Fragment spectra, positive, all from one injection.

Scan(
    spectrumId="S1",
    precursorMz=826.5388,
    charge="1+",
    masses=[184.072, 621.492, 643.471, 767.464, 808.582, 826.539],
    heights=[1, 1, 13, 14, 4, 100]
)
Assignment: Ion C46H78NNaO8P+, likely [M+Na]+ of C46H78NO8P; structure open. Likely class: Glycerophospholipids. Observed at 5.5 min.
Fragment ions: 767.464 C43H69NaO8P+; 826.539 precursor

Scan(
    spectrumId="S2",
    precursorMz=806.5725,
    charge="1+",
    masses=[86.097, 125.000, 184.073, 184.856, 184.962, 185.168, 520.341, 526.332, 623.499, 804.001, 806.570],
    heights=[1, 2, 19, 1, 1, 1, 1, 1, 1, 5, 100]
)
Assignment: Fragments are those of a phosphatidylcholine. Mass fits PC 38:6, C46H80NO8P, as [M+H]+. Only the total of carbons and double bonds is known. Observed at 5.9 min.
Fragment ions: 125.000 C2H6O4P+; 184.073 C5H15NO4P+; 520.341 C26H51NO7P+; 806.570 precursor

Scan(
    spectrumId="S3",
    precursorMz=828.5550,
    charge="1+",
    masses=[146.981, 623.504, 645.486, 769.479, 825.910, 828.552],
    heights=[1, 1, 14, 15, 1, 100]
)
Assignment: Ion C46H80NNaO8P+, likely [M+Na]+ of C46H80NO8P; structure open. Observed at 5.9 min.
Fragment ions: 769.479 C43H71NaO8P+; 828.552 precursor

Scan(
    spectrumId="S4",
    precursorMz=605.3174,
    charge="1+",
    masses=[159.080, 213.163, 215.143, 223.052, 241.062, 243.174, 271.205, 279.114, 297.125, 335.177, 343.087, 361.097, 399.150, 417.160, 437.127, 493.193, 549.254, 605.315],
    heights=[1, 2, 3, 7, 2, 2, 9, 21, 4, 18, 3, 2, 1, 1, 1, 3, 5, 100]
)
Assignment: Formula C33H50O6P2, ion [M+H]+. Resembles Bis (2,4-di-tert-butylphenyl) pentaerythritol diphosphite (CC(C)(C)c1ccc(OP2OCC3(CO2)COP(Oc2ccc(C(C)(C)C)cc2C(C)(C)C)OC3)c(C(C)(C)C)c1) but not peak for peak; possibly an isomer. Observed at 7.5 min.
Fragment ions: 159.080 C11H11O+; 213.163 C16H21+; 215.143 C15H19O+; 223.052 C11H12O3P+; 243.174 C17H23O+; 271.205 C19H27O+; 335.177 C19H28O3P+; 605.315 precursor

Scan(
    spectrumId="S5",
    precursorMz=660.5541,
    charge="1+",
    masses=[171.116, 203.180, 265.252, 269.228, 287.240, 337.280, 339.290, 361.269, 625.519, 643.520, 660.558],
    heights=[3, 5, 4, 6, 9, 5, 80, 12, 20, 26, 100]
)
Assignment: Composition C41H74NO5+; not identified further. Likely class: Glycerolipids. Observed at 7.7 min.
Fragment ions: 203.180 C15H23+; 265.252 C18H33O+; 269.228 C20H29+; 339.290 C21H39O3+; 625.519 C41H69O4+; 660.558 precursor

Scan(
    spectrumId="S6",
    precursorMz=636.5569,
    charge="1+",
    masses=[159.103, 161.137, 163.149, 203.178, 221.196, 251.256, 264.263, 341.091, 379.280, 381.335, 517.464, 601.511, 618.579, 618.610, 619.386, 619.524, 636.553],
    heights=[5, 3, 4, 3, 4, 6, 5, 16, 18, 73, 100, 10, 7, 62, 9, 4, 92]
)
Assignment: Composition C37H75NNaO5+; not identified further. Another ion of the same compound would help confirm this. Observed at 8.4 min.
Fragment ions: 379.280 C21H40NaO4+; 517.464 C34H61O3+; 636.553 precursor

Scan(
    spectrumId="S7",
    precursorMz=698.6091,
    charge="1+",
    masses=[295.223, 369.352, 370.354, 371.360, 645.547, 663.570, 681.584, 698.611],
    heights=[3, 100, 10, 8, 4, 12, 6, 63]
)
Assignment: Ion C45H80NO4+, likely [M+NH4]+ of C45H76O4; structure open. Likely class: Steroids and steroid derivatives. Observed at 8.8 min.
Fragment ions: 369.352 C27H45+; 663.570 C45H75O3+; 681.584 C45H77O4+; 698.611 precursor

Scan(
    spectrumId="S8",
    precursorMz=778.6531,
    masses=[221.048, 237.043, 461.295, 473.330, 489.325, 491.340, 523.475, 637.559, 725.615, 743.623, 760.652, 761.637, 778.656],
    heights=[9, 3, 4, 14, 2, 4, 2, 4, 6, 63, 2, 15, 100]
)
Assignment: Unknown. Observed at 8.9 min.

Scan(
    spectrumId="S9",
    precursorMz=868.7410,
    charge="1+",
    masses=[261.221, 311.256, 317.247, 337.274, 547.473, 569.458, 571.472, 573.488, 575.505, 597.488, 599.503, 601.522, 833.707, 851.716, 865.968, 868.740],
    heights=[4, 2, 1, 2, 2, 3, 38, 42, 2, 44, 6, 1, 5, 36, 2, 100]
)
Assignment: triacylglycerol; TG 52:6; C55H94O6; [M+NH4]+. Only the total of carbons and double bonds is known. Observed at 9.9 min.
Fragment ions: 261.221 C18H29O+; 311.256 C19H35O3+; 569.458 C37H61O4+; 571.472 C37H63O4+; 573.488 C37H65O4+; 597.488 C39H65O4+; 599.503 C39H67O4+; 833.707 C55H93O5+; 851.716 C55H95O6+; 868.740 precursor

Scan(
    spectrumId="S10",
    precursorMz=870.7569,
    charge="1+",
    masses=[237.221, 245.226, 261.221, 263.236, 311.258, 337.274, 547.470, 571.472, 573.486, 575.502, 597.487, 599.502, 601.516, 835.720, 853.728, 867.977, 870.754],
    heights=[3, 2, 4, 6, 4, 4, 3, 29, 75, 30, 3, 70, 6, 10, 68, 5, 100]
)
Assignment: triacylglycerol; TG 52:5; C55H96O6; [M+NH4]+. Only the total of carbons and double bonds is known. Observed at 10.0 min.
Fragment ions: 261.221 C18H29O+; 263.236 C18H31O+; 311.258 C19H35O3+; 337.274 C21H37O3+; 571.472 C37H63O4+; 573.486 C37H65O4+; 575.502 C37H67O4+; 597.487 C39H65O4+; 599.502 C39H67O4+; 601.516 C39H69O4+; 835.720 C55H95O5+; 853.728 C55H97O6+; 870.754 precursor

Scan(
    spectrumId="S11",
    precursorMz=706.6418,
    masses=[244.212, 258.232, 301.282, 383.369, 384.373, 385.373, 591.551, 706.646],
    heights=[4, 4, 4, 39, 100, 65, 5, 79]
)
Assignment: No annotation. Observed at 10.8 min.

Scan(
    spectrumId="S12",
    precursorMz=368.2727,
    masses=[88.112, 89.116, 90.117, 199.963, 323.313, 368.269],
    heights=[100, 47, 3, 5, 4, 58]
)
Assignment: Unassigned. Observed at 11.2 min.

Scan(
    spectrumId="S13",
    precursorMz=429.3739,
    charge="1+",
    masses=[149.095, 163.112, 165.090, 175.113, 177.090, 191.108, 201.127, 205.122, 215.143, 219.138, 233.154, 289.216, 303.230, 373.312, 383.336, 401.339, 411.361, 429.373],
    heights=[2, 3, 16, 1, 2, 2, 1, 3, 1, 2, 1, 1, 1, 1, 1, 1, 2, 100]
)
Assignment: Composition C29H49O2+; not identified further. Observed at 11.9 min.
Fragment ions: 149.095 C10H13O+; 163.112 C11H15O+; 165.090 C10H13O2+; 175.113 C12H15O+; 177.090 C11H13O2+; 191.108 C12H15O2+; 201.127 C14H17O+; 205.122 C13H17O2+; 215.143 C15H19O+; 219.138 C14H19O2+; 233.154 C15H21O2+; 289.216 C19H29O2+; 303.230 C20H31O2+; 373.312 C25H41O2+; 401.339 C27H45O2+; 411.361 C29H47O+; 429.373 precursor

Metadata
Organism: Mus musculus
Study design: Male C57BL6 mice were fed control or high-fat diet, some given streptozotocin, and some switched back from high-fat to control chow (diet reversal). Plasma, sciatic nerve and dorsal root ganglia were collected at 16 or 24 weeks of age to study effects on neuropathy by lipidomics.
Strain: C57BL/6
Material: plasma
Treatment: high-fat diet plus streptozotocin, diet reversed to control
Time: 24 weeks of age
Dataset: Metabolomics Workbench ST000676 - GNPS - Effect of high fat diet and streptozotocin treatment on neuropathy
